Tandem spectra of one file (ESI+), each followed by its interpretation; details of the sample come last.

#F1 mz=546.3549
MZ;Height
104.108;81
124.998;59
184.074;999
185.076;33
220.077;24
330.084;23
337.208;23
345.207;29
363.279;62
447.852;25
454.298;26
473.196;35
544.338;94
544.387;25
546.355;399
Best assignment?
[M+H]+ of LPC 20:3, C28H52NO7P (rule-based lipid annotation). Double-bond position and branching are not determined. Eluted at 491 s.

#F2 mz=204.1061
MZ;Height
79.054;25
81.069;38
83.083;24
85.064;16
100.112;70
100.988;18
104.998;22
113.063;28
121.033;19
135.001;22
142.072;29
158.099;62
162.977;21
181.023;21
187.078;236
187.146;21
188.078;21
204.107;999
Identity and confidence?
C9H18NO2S+; most likely C9H17NO2S as [M+H]+. No structure assigned. Eluted at 234 s.
Peak assignments: 204.107 C9H18NO2S+ precursor; 187.078 C9H15O2S+ loss of NH3; 158.099 C8H16NS+ loss of CH2O2; 121.033 C4H9O2S+ loss of C5H9N; 100.112 C6H14N+ loss of C3H4O2S; 85.064 C5H9O+ loss of C4H9NOS; 81.069 C6H9+ loss of C3H9NO2S; 79.054 C6H7+ loss of C3H11NO2S
Ranked candidates for C9H17NO2S [M+H]+: 0.25 2-pentyl-1,3-thiazolidine-4-carboxylic acid, CCCCCC1NC(C(=O)O)CS1; 0.10 2-pentan-2-yl-1,3-thiazolidine-4-carboxylic acid, CCCC(C)C1NC(C(=O)O)CS1; 0.06 CC(C)CCC1NC(C(=O)O)CS1 (in silico); 0.59 something else

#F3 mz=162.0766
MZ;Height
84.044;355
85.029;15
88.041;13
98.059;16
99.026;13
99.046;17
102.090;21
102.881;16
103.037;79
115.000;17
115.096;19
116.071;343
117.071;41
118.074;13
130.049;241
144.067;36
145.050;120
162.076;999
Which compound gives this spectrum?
C6H12NO4+; most likely C6H11NO4 as [M+H]+. No structure assigned. Class: Carboxylic acids and derivatives. Eluted at 19 s.
Peak assignments: 162.076 C6H12NO4+ precursor; 145.050 C6H9O4+ loss of NH3; 130.049 C5H8NO3+ loss of CH4O; 116.071 C5H10NO2+ loss of CH2O2; 98.059 C5H8NO+ loss of CH2O2 + H2O; 85.029 C4H5O2+ loss of C2H7NO2; 84.044 C4H6NO+ loss of C2H6O3
Ranked candidates for C6H11NO4 [M+H]+: 0.30 Glutamic acid gamma methyl ester, COC(=O)CCC(N)C(=O)O; 0.70 something else

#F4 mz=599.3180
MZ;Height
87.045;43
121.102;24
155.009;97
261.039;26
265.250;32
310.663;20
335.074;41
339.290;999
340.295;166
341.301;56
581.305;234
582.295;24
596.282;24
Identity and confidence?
C27H52O12P+; most likely C27H51O12P as [M+H]+. No structure assigned. Eluted at 500 s.
Peak assignments: 581.305 C27H50O11P+ loss of H2O; 339.290 C21H39O3+; 335.074 C9H20O11P+; 87.045 C4H7O2+

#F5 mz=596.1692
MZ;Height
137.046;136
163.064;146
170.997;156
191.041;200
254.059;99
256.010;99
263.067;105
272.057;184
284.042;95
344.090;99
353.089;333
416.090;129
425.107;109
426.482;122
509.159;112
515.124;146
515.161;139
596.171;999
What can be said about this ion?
Unknown. Eluted at 34 s.

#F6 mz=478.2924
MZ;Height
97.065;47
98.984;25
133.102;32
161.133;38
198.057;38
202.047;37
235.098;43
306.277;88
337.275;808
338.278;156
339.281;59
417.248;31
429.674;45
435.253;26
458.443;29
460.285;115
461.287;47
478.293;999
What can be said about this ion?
Lipid: LPE 18:2 (C23H44NO7P, [M+H]+). Eluted at 475 s.
Peak assignments: 478.293 C23H45NO7P+ precursor; 460.285 C23H43NO6P+ loss of H2O; 337.275 C21H37O3+ loss of C2H8NO4P; 306.277 C20H36NO+ loss of C3H9O6P; 235.098 C13H15O4+; 202.047 C4H13NO6P+; 161.133 C12H17+; 133.102 C10H13+; 97.065 C6H9O+

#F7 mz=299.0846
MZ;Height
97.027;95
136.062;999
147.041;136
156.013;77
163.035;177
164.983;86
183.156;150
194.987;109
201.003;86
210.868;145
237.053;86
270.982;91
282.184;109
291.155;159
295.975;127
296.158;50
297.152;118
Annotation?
Not annotated. Eluted at 129 s.

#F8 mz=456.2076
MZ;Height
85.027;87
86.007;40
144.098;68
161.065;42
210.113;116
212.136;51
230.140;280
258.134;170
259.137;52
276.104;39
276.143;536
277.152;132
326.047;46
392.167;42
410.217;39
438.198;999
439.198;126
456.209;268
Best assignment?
C18H34NO12+; most likely C18H33NO12 as [M+H]+. No structure assigned. Eluted at 46 s.
Peak assignments: 456.209 C18H34NO12+ precursor; 438.198 C18H32NO11+ loss of H2O; 276.143 C12H22NO6+ loss of C6H12O6; 258.134 C12H20NO5+ loss of C6H14O7; 230.140 C11H20NO4+; 210.113 C11H16NO3+
Ranked candidates for C18H33NO12 [M+H]+: 0.30 CC(C)CC(NCC1(O)OCC(O)C(OC2OC(CO)C(O)C(O)C2O)C1O)C(=O)O; 0.20 CC(C)CC(NCC1(O)OC(CO)C(OC2OC(CO)C(O)C(O)C2O)C1O)C(=O)O; 0.50 something else

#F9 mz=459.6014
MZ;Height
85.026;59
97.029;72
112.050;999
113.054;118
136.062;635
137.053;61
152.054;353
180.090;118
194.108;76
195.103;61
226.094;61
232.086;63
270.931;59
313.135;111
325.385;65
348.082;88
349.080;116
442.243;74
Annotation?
Unknown. Eluted at 138 s.

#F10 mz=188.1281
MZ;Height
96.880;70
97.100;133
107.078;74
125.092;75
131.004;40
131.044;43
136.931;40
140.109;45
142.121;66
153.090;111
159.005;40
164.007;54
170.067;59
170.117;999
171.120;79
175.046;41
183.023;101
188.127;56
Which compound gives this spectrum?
C9H18NO3+; most likely C9H17NO3 as [M+H]+. No structure assigned. Eluted at 215 s.
Peak assignments: 188.127 C9H18NO3+ precursor; 170.117 C9H16NO2+ loss of H2O; 153.090 C9H13O2+ loss of H2O + NH3; 97.100 C7H13+ loss of C2H5NO3

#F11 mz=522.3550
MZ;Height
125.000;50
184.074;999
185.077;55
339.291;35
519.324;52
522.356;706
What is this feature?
Composition C26H53NO7P+; not identified further. Class: Glycerophospholipids. Eluted at 498 s.
Peak assignments: 522.356 C26H53NO7P+ precursor; 184.074 C5H15NO4P+; 125.000 C2H6O4P+

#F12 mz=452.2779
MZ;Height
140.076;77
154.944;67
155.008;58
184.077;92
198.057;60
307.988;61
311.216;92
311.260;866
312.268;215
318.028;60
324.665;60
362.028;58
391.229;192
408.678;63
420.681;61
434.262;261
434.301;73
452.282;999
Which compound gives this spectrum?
Formula only (level 4): ion C21H43NO7P+; adduct uncertain. Eluted at 459 s.
Peak assignments: 452.282 C21H43NO7P+ precursor; 311.260 C19H35O3+ loss of C2H8NO4P; 184.077 C12H10NO+

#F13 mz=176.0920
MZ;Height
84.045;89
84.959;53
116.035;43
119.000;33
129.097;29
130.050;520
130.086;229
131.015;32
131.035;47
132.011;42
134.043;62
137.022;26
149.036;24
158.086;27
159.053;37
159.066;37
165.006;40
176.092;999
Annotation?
C7H14NO4+; most likely C7H13NO4 as [M+H]+. No structure assigned. Class: Carboxylic acids and derivatives. Eluted at 23 s.
Peak assignments: 176.092 C7H14NO4+ precursor; 159.066 C7H11O4+ loss of NH3; 134.043 C4H8NO4+ loss of C3H6; 131.035 C5H7O4+ loss of C2H7N; 130.086 C6H12NO2+ loss of CH2O2; 130.050 C5H8NO3+ loss of C2H6O; 116.035 C4H6NO3+ loss of C3H8O; 84.045 C4H6NO+ loss of C3H8O3
Ranked candidates for C7H13NO4 [M+H]+: 0.15 Poly(gamma-ethyl L-glutamate), CCOC(=O)CCC(N)C(=O)O; 0.85 something else

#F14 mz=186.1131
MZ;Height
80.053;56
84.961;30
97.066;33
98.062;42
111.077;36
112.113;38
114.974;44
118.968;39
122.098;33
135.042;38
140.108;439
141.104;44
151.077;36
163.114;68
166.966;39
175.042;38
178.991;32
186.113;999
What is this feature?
C9H16NO3+; most likely C9H15NO3 as [M+H]+. No structure assigned. Eluted at 220 s.
Peak assignments: 186.113 C9H16NO3+ precursor; 140.108 C8H14NO+ loss of CH2O2; 122.098 C8H12N+ loss of CH2O2 + H2O; 97.066 C6H9O+ loss of C3H7NO2

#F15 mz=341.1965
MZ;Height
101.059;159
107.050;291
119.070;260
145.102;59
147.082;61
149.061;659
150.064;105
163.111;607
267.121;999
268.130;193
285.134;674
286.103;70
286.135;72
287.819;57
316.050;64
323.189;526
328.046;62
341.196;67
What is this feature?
Composition C18H29O6+; not identified further. Eluted at 418 s.
Peak assignments: 341.196 C18H29O6+ precursor; 285.134 C14H21O6+ loss of C4H8; 267.121 C14H19O5+ loss of C4H10O; 163.111 C11H15O+ loss of C7H14O5; 149.061 C9H9O2+ loss of C9H20O4; 145.102 C11H13+ loss of C7H16O6; 119.070 C5H11O3+; 107.050 C7H7O+; 101.059 C5H9O2+

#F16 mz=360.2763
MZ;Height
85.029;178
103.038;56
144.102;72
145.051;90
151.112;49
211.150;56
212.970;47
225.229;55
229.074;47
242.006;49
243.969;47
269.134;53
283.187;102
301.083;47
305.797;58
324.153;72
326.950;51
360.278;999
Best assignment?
CAR 12:0;O, C19H37NO5, [M+H]+; acylcarnitine by its class-specific fragments. Only the carbons, unsaturation and extra oxygens of the chain are known. Eluted at 368 s.
Peak assignments: 360.278 C19H38NO5+ precursor; 151.112 C10H15O+; 144.102 C7H14NO2+; 103.038 C4H7O3+; 85.029 C4H5O2+

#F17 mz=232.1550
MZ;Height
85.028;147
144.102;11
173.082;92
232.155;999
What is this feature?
Composition C11H22NO4+; not identified further. Eluted at 88 s.
Peak assignments: 232.155 C11H22NO4+ precursor; 173.082 C8H13O4+ loss of C3H9N; 144.102 C7H14NO2+ loss of C4H8O2; 85.028 C4H5O2+ loss of C7H17NO2

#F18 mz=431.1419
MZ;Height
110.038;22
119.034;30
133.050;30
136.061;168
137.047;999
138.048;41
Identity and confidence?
C16H23N4O10+; most likely C16H22N4O10 as [M+H]+. No structure assigned. Eluted at 59 s.
Peak assignments: 137.047 C5H5N4O+; 136.061 C4H10NO4+

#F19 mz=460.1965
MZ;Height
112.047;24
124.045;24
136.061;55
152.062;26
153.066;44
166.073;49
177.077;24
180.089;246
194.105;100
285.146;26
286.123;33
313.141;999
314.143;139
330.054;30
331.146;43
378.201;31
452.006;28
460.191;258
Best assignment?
C20H25N7O6, seen as [M+H]+; assigned to 5-methyltetrahydrofolic acid, CN1c2c(nc(N)[nH]c2=O)NCC1CNc1ccc(C(=O)NC(CCC(=O)O)C(=O)O)cc1. Class: Pteridines and derivatives. Eluted at 151 s.
Peak assignments: 460.191 C20H26N7O6+ precursor; 180.089 C7H10N5O+ (*C1CNc2nc(N)[nH]c(=O)c2N1C); 153.066 C7H9N2O2+
Ranked candidates for C20H25N7O6 [M+H]+: 0.92 5-methyltetrahydrofolic acid, CN1c2c(nc(N)[nH]c2=O)NCC1CNc1ccc(C(=O)NC(CCC(=O)O)C(=O)O)cc1; 0.08 something else

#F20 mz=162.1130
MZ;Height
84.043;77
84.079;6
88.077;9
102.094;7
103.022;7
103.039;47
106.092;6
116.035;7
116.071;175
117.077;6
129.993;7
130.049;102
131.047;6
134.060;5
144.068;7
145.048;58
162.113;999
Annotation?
Composition C7H16NO3+; not identified further. Eluted at 18 s.
Peak assignments: 162.113 C7H16NO3+ precursor; 116.071 C5H10NO2+ loss of C2H6O; 103.039 C4H7O3+ loss of C3H9N; 88.077 C4H10NO+ loss of C3H6O2; 84.043 C4H6NO+ loss of C3H10O2

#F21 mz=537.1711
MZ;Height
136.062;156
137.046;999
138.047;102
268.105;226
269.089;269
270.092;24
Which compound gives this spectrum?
Composition C20H25N8O10+; not identified further. Class: Purine nucleosides. Eluted at 50 s.
Peak assignments: 137.046 C5H5N4O+; 136.062 C5H6N5+
Ranked candidates for C10H12N4O5 [2M+H]+: 0.30 Inosine, O=c1nc[nH]c2c1ncn2C1OC(CO)C(O)C1O; 0.70 something else

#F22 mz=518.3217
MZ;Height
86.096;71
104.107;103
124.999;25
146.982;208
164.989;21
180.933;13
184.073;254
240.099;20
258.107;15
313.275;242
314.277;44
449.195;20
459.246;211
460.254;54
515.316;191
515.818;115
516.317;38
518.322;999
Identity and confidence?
Composition C24H50NNaO7P+; not identified further. Class: Glycerophospholipids. Eluted at 485 s.
Peak assignments: 518.322 C24H50NNaO7P+ precursor; 459.246 C21H41NaO7P+ loss of C3H9N; 313.275 C19H37O3+; 146.982 C2H5NaO4P+; 104.107 C5H14NO+; 86.096 C5H12N+

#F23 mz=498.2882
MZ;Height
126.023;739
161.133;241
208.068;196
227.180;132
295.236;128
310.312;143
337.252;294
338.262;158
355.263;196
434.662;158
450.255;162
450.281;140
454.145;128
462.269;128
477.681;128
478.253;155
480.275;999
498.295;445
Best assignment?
Composition C26H44NO6S+; not identified further. Class: Steroids and steroid derivatives. Eluted at 308 s.
Peak assignments: 480.275 C26H42NO5S+ loss of H2O; 462.269 C26H40NO4S+ loss of 2 H2O; 355.263 C24H35O2+ loss of C2H9NO4S; 337.252 C24H33O+ loss of C2H11NO5S; 310.312 C20H40NO+ loss of C6H4O5S; 227.180 C17H23+; 161.133 C12H17+; 126.023 C2H8NO3S+

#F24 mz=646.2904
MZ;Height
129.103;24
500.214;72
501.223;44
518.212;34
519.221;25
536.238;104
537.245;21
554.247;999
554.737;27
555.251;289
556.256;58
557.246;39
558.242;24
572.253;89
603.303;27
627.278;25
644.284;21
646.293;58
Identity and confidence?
No confident match or formula. Eluted at 335 s.

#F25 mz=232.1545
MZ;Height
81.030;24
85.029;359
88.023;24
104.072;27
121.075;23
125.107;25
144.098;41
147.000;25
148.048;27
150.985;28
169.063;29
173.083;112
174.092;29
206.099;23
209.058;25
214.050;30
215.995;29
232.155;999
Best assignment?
Composition C11H22NO4+; not identified further. Eluted at 41 s.
Peak assignments: 232.155 C11H22NO4+ precursor; 104.072 C4H10NO2+ loss of C7H12O2; 85.029 C4H5O2+ loss of C7H17NO2

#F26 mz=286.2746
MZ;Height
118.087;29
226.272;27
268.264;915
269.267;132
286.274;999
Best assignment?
C17H36NO2+; most likely C17H35NO2 as [M+H]+. No structure assigned. Eluted at 429 s.
Peak assignments: 286.274 C17H36NO2+ precursor; 268.264 C17H34NO+ loss of H2O

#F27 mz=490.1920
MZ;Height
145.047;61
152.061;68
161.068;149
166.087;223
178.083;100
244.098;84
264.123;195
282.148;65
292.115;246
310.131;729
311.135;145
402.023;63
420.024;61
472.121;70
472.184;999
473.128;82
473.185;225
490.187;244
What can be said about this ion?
C21H32NO12+; most likely C21H31NO12 as [M+H]+. No structure assigned. Eluted at 79 s.
Peak assignments: 490.187 C21H32NO12+ precursor; 472.184 C21H30NO11+ loss of H2O; 282.148 C18H20NO2+; 264.123 C14H18NO4+; 244.098 C14H14NO3+; 166.087 C9H12NO2+
Ranked candidates for C21H31NO12 [M+H]+: 0.30 O=C(O)C(Cc1ccccc1)NCC1(O)OCC(O)C(OC2OC(CO)C(O)C(O)C2O)C1O; 0.05 O=C(O)C(Cc1ccccc1)NCC1(O)OC(CO)C(OC2OC(CO)C(O)C(O)C2O)C1O (in silico); 0.65 something else

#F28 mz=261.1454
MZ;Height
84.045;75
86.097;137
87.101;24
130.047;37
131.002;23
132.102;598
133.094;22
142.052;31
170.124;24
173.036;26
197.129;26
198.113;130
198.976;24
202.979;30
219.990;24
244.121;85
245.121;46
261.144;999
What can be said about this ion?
C11H21N2O5+; most likely C11H20N2O5 as [M+H]+. No structure assigned. Class: Carboxylic acids and derivatives. Eluted at 139 s.
Peak assignments: 261.144 C11H21N2O5+ precursor; 198.113 C10H16NO3+ loss of CH5NO2; 197.129 C10H17N2O2+ loss of CH2O2 + H2O; 132.102 C6H14NO2+ loss of C5H7NO3; 86.097 C5H12N+ loss of C6H9NO5; 84.045 C4H6NO+ loss of C7H15NO4
Ranked candidates for C11H20N2O5 [M+H]+: 0.30 gamma-Glutamylleucine, CC(C)CC(NC(=O)CCC(N)C(=O)O)C(=O)O; 0.14 gamma-Glu-Ile, CCC(C)C(NC(=O)CCC(N)C(=O)O)C(=O)O; 0.56 something else

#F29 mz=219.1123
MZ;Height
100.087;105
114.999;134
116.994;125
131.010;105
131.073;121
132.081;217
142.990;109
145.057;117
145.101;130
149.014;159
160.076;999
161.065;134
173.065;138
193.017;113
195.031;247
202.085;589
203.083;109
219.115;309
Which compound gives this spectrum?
C12H15N2O2+; most likely C12H14N2O2 as [M+H]+. No structure assigned. Class: Indoles and derivatives. Eluted at 209 s.
Peak assignments: 219.115 C12H15N2O2+ precursor; 203.083 C11H11N2O2+ loss of CH4; 202.085 C12H12NO2+ loss of NH3; 160.076 C10H10NO+ loss of C2H5NO; 145.101 C11H13+ loss of CH2N2O2; 132.081 C9H10N+ loss of C3H5NO2
Ranked candidates for C12H14N2O2 [M+H]+: 0.34 2-(1H-indol-3-ylmethylamino)propanoic acid, CC(NCc1c[nH]c2ccccc12)C(=O)O; 0.66 something else

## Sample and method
Organism or sample type: Mus musculus
Acquired on: Bruker impact HD (Q-TOF)
Material: fetal liver
Time: embryonic day 17.5
Study: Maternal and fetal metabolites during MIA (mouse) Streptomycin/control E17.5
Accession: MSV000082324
